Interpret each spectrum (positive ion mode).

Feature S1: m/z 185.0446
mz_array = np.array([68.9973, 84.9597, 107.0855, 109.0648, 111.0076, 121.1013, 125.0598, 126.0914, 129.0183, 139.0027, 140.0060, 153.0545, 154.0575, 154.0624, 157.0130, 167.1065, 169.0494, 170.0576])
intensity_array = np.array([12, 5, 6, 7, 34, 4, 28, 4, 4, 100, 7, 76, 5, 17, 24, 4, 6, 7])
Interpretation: Ion formula probably C8H9O5+. Observed at 2.7 min.
Peak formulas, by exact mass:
- 68.9973: C3HO2+
- 111.0076: C5H3O3+ (C3H6O2 lost)
- 129.0183: C5H5O4+ (C3H4O lost)
- 157.0130: C6H5O5+ (C2H4 lost)

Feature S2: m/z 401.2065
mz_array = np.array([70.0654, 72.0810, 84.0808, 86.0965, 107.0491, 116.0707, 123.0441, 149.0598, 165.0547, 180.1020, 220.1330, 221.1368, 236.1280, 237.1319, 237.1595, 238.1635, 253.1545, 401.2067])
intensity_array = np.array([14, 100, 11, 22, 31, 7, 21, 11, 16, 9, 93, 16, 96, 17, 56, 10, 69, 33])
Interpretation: Ion C22H29N2O5+, likely [M+H]+ of C22H28N2O5; structure open. Class: Phenols. Observed at 2.8 min.
Peak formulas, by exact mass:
- 70.0654: C4H8N+
- 72.0810: C4H10N+
- 84.0808: C5H10N+
- 86.0965: C5H12N+
- 107.0491: C7H7O+
- 116.0707: C5H10NO2+
- 123.0441: C7H7O2+
- 149.0598: C9H9O2+
- 165.0547: C9H9O3+
- 180.1020: C10H14NO2+
- 220.1330: C13H18NO2+
- 236.1280: C13H18NO3+
- 237.1595: C13H21N2O2+
- 253.1545: C13H21N2O3+
- 401.2067: C22H29N2O5+ precursor
Possible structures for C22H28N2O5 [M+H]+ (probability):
- O=C(CCc1ccc(O)cc1)NCCCCNC(=O)CCc1ccc(O)c(O)c1 (in silico) 0.21
- other 0.79

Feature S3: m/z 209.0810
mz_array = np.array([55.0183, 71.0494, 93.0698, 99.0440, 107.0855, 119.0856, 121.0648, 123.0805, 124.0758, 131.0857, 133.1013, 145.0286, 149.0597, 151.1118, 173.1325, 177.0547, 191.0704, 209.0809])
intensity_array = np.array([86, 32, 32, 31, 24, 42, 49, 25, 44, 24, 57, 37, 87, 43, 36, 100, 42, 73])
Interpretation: [M+H]+ of C11H12O4: Sinapaldehyde, COc1cc(C=CC=O)cc(OC)c1O, or an isomer much like it. Observed at 3.0 min.
Peak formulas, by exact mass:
- 55.0183: C3H3O+
- 71.0494: C4H7O+
- 93.0698: C7H9+
- 99.0440: C5H7O2+
- 107.0855: C8H11+
- 119.0856: C9H11+ (C2H2O4 lost)
- 121.0648: C8H9O+ (C3H4O3 lost)
- 123.0805: C8H11O+ (C3H2O3 lost)
- 131.0857: C10H11+ (CH2O4 lost)
- 145.0286: C9H5O2+ (C2H8O2 lost)
- 149.0597: C9H9O2+ (C2H4O2 lost)
- 177.0547: C10H9O3+ (CH4O lost)
- 191.0704: C11H11O3+ (H2O lost)
- 209.0809: C11H13O4+ precursor
Possible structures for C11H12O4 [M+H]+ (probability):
- Sinapaldehyde, COc1cc(C=CC=O)cc(OC)c1O 0.37
- other 0.63

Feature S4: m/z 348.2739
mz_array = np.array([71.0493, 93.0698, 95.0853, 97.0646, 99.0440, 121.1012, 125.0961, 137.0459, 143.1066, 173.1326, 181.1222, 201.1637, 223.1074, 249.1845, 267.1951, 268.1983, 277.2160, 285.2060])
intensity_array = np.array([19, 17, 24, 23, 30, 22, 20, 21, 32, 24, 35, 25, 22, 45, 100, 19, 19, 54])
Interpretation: Ion C18H38NO5+, likely [M+NH4]+ of C18H34O5; structure open. Observed at 3.1 min.
Peak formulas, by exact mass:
- 71.0493: C4H7O+
- 93.0698: C7H9+
- 95.0853: C7H11+
- 97.0646: C6H9O+
- 99.0440: C5H7O2+
- 121.1012: C9H13+
- 125.0961: C8H13O+
- 143.1066: C8H15O2+
- 173.1326: C13H17+
- 181.1222: C11H17O2+
- 201.1637: C15H21+
- 249.1845: C16H25O2+ (C2H13NO3 lost)
- 267.1951: C16H27O3+ (C2H11NO2 lost)
- 277.2160: C18H29O2+ (H9NO3 lost)
- 285.2060: C16H29O4+ (C2H9NO lost)

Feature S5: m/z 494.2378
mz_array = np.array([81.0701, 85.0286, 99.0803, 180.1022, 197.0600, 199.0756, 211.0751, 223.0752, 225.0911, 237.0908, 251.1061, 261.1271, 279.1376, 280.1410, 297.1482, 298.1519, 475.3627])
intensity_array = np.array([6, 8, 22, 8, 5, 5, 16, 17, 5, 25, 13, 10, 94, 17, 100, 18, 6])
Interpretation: Ion C25H36NO9+, likely [M+NH4]+ of C25H32O9; structure open. Observed at 3.2 min.
Peak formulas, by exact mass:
- 81.0701: C6H9+
- 85.0286: C4H5O2+
- 99.0803: C6H11O+
- 180.1022: C10H14NO2+
- 197.0600: C13H9O2+
- 199.0756: C13H11O2+
- 211.0751: C14H11O2+
- 223.0752: C15H11O2+
- 225.0911: C15H13O2+
- 237.0908: C16H13O2+
- 251.1061: C17H15O2+
- 261.1271: C19H17O+
- 297.1482: C19H21O3+

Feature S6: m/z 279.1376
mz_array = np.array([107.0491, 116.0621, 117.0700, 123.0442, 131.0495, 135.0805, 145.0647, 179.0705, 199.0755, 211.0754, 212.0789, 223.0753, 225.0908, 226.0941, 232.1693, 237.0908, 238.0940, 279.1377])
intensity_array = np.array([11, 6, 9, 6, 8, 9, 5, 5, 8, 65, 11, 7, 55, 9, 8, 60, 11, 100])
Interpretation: The ion is C19H19O2+. Observed at 3.3 min.
Peak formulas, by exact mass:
- 107.0491: C7H7O+
- 117.0700: C9H9+
- 123.0442: C7H7O2+
- 131.0495: C9H7O+
- 135.0805: C9H11O+
- 145.0647: C10H9O+
- 199.0755: C13H11O2+ (C6H8 lost)
- 211.0754: C14H11O2+ (C5H8 lost)
- 223.0753: C15H11O2+ (C4H8 lost)
- 225.0908: C15H13O2+ (C4H6 lost)
- 237.0908: C16H13O2+ (C3H6 lost)
- 279.1377: C19H19O2+ precursor

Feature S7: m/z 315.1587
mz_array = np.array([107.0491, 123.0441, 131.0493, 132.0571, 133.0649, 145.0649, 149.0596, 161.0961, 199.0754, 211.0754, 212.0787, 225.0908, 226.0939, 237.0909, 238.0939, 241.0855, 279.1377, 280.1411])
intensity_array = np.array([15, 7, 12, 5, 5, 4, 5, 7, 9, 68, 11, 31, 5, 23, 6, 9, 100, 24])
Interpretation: The ion is C19H23O4+. Observed at 3.3 min.
Peak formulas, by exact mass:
- 107.0491: C7H7O+
- 123.0441: C7H7O2+
- 131.0493: C9H7O+
- 133.0649: C9H9O+
- 145.0649: C10H9O+
- 149.0596: C9H9O2+
- 161.0961: C11H13O+
- 199.0754: C13H11O2+
- 211.0754: C14H11O2+
- 225.0908: C15H13O2+ (C4H10O2 lost)
- 237.0909: C16H13O2+ (C3H10O2 lost)
- 241.0855: C15H13O3+ (C4H10O lost)
- 279.1377: C19H19O2+ (2 H2O lost)

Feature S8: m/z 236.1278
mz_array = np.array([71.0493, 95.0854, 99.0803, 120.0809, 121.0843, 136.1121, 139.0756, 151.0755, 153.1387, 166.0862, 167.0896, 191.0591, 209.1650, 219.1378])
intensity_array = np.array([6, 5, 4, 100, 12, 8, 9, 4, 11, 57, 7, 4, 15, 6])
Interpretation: C13H17NO3, [M+H]+: Phe-C4:0 or an isomer (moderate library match). CCCC(=O)NC(Cc1ccccc1)C(=O)O. Observed at 3.4 min.
Peak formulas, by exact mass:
- 71.0493: C4H7O+
- 95.0854: C7H11+
- 120.0809: C8H10N+
- 139.0756: C8H11O2+ (C5H7NO lost)
- 166.0862: C9H12NO2+ (C4H6O lost)

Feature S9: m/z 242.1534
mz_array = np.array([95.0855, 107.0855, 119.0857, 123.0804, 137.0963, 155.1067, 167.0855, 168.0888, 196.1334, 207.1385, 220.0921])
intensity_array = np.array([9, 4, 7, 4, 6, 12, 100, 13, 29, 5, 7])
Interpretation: The ion is C16H20NO+. Class: Benzene and substituted derivatives. Observed at 3.4 min.
Peak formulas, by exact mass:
- 95.0855: C7H11+
- 107.0855: C8H11+
- 119.0857: C9H11+
- 123.0804: C8H11O+
- 137.0963: C9H13O+
- 167.0855: C13H11+ (C3H9NO lost)

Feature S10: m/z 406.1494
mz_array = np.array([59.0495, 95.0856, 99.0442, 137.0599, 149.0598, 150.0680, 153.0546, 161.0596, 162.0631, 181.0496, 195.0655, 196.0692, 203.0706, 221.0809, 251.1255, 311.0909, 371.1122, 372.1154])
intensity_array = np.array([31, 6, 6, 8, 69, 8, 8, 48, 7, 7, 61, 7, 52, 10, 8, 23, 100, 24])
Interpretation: The ion is C20H24NO8+. Observed at 3.4 min.
Peak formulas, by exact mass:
- 59.0495: C3H7O+
- 95.0856: C7H11+
- 99.0442: C5H7O2+
- 137.0599: C8H9O2+
- 149.0598: C9H9O2+
- 153.0546: C8H9O3+
- 161.0596: C10H9O2+
- 181.0496: C9H9O4+
- 195.0655: C10H11O4+
- 203.0706: C12H11O3+
- 221.0809: C12H13O4+
- 311.0909: C18H15O5+ (C2H9NO3 lost)
- 371.1122: C20H19O7+ (H2O + NH3 lost)

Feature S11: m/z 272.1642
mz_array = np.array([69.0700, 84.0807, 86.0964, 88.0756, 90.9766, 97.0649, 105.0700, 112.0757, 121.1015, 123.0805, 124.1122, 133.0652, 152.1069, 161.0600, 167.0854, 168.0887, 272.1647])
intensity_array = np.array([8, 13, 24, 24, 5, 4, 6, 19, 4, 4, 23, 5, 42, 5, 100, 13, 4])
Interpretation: The ion is C17H22NO2+. Class: Benzene and substituted derivatives. Observed at 3.5 min.
Peak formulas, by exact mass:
- 69.0700: C5H9+
- 97.0649: C6H9O+
- 105.0700: C8H9+
- 121.1015: C9H13+
- 123.0805: C8H11O+
- 133.0652: C9H9O+
- 152.1069: C9H14NO+
- 161.0600: C10H9O2+
- 167.0854: C13H11+
- 272.1647: C17H22NO2+ precursor

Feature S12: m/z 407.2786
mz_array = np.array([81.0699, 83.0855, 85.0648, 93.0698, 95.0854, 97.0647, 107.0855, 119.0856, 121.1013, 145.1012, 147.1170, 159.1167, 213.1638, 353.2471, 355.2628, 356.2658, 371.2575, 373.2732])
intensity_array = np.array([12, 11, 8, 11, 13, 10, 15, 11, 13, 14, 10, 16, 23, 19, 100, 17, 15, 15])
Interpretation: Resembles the [M+H-H2O]+ spectrum of cholic acid (CC(CCC(=O)O)C1CCC2C3C(O)CC4CC(O)CCC4(C)C3CC(O)C12C, m/z 391.2843); the precursor differs by +O. 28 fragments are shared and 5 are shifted. That gives C24H39O5+. Probably an extra oxygen (hydroxylated or oxidized form); the site is not known. Treat the relationship as a lead only. Observed at 3.7 min.
Peak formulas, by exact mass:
- 81.0699: C6H9+
- 83.0855: C6H11+
- 85.0648: C5H9O+
- 93.0698: C7H9+
- 95.0854: C7H11+
- 97.0647: C6H9O+
- 107.0855: C8H11+
- 119.0856: C9H11+
- 121.1013: C9H13+
- 145.1012: C11H13+
- 147.1170: C11H15+
- 159.1167: C12H15+
- 213.1638: C16H21+
- 353.2471: C24H33O2+ (3 H2O lost)
- 371.2575: C24H35O3+ (2 H2O lost)

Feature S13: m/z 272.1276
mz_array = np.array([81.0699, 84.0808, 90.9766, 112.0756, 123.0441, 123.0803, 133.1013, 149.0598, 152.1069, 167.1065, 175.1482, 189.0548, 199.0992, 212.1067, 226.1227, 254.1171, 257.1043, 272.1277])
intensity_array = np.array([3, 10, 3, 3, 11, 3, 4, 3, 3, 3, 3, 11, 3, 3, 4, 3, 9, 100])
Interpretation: The ion is C16H18NO3+. Observed at 3.7 min.
Peak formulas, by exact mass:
- 81.0699: C6H9+
- 84.0808: C5H10N+
- 112.0756: C6H10NO+
- 123.0441: C7H7O2+
- 123.0803: C8H11O+
- 133.1013: C10H13+
- 149.0598: C9H9O2+
- 152.1069: C9H14NO+
- 167.1065: C10H15O2+
- 189.0548: C11H9O3+ (C5H9N lost)
- 199.0992: C13H13NO+•
- 212.1067: C14H14NO+ (C2H4O2 lost)
- 226.1227: C15H16NO+ (CH2O2 lost)
- 254.1171: C16H16NO2+ (H2O lost)
- 257.1043: C15H15NO3+•
- 272.1277: C16H18NO3+ precursor

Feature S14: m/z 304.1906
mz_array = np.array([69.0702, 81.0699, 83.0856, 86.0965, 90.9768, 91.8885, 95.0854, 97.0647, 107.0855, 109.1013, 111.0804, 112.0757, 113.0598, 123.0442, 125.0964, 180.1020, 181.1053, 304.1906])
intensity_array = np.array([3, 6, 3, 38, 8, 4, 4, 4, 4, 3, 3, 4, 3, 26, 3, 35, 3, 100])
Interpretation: The ion is C18H26NO3+. Observed at 4.1 min.
Peak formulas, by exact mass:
- 69.0702: C5H9+
- 81.0699: C6H9+
- 83.0856: C6H11+
- 86.0965: C5H12N+
- 95.0854: C7H11+
- 97.0647: C6H9O+
- 107.0855: C8H11+
- 109.1013: C8H13+
- 111.0804: C7H11O+
- 112.0757: C6H10NO+
- 113.0598: C6H9O2+
- 123.0442: C7H7O2+
- 125.0964: C8H13O+
- 180.1020: C10H14NO2+
- 304.1906: C18H26NO3+ precursor

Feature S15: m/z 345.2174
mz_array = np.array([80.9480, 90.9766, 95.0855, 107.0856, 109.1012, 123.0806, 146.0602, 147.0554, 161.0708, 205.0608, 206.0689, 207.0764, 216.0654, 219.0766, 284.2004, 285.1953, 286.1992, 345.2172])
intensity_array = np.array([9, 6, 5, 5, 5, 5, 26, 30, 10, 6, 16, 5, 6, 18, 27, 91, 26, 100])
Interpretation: Ion C20H29N2O3+, likely [M+H]+ of C20H28N2O3; structure open. Observed at 4.4 min.
Peak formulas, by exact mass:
- 95.0855: C7H11+
- 107.0856: C8H11+
- 109.1012: C8H13+
- 123.0806: C8H11O+
- 146.0602: C9H8NO+
- 147.0554: C8H7N2O+
- 161.0708: C9H9N2O+
- 205.0608: C10H9N2O3+
- 206.0689: C10H10N2O3+•
- 207.0764: C10H11N2O3+
- 216.0654: C12H10NO3+
- 219.0766: C11H11N2O3+
- 284.2004: C19H26NO+ (CH3NO2 lost)
- 285.1953: C18H25N2O+ (C2H4O2 lost)
- 345.2172: C20H29N2O3+ precursor

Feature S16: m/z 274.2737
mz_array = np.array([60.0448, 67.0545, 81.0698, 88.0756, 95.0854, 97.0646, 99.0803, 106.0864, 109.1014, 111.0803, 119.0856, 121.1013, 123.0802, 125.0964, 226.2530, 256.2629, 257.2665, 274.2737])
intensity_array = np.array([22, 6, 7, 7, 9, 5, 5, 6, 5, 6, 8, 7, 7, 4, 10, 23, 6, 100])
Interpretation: The ion is C16H36NO2+. Observed at 4.5 min.
Peak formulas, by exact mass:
- 60.0448: C2H6NO+
- 67.0545: C5H7+
- 81.0698: C6H9+
- 88.0756: C4H10NO+
- 95.0854: C7H11+
- 97.0646: C6H9O+
- 99.0803: C6H11O+
- 106.0864: C4H12NO2+
- 109.1014: C8H13+
- 111.0803: C7H11O+
- 121.1013: C9H13+
- 125.0964: C8H13O+
- 226.2530: C15H32N+ (CH4O2 lost)
- 256.2629: C16H34NO+ (H2O lost)
- 274.2737: C16H36NO2+ precursor
Possible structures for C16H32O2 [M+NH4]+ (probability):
- Palmitic acid, CCCCCCCCCCCCCCCC(=O)O 0.30
- other 0.70

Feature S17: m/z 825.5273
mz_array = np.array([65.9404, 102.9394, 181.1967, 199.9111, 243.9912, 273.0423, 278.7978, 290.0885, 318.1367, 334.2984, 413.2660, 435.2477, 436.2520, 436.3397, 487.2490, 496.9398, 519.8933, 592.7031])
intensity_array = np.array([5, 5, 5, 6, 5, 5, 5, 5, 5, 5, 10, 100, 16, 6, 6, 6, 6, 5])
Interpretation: Unassigned. Observed at 4.7 min.

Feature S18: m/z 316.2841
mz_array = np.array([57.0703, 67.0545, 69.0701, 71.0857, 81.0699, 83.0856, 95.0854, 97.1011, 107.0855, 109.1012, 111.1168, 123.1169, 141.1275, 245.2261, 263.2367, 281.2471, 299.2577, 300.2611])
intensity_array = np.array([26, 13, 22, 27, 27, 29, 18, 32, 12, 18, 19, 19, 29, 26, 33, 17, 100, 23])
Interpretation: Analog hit: Nephromopsic acid | CCCCCCCCCCCCCC1OC(=O)C(C)C1C(=O)O | [M+NH4]+ | delta -27.9949 | -CO. (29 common, 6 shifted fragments) Likely C18H34O3, observed as [M+NH4]+. Treat the relationship as a lead only. Observed at 6.1 min.
Peak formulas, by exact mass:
- 57.0703: C4H9+
- 67.0545: C5H7+
- 69.0701: C5H9+
- 71.0857: C5H11+
- 81.0699: C6H9+
- 83.0856: C6H11+
- 95.0854: C7H11+
- 97.1011: C7H13+
- 107.0855: C8H11+
- 109.1012: C8H13+
- 111.1168: C8H15+
- 123.1169: C9H15+
- 245.2261: C18H29+ (H9NO3 lost)
- 263.2367: C18H31O+ (2 H2O + NH3 lost)
- 281.2471: C18H33O2+ (H2O + NH3 lost)
- 299.2577: C18H35O3+ (NH3 lost)
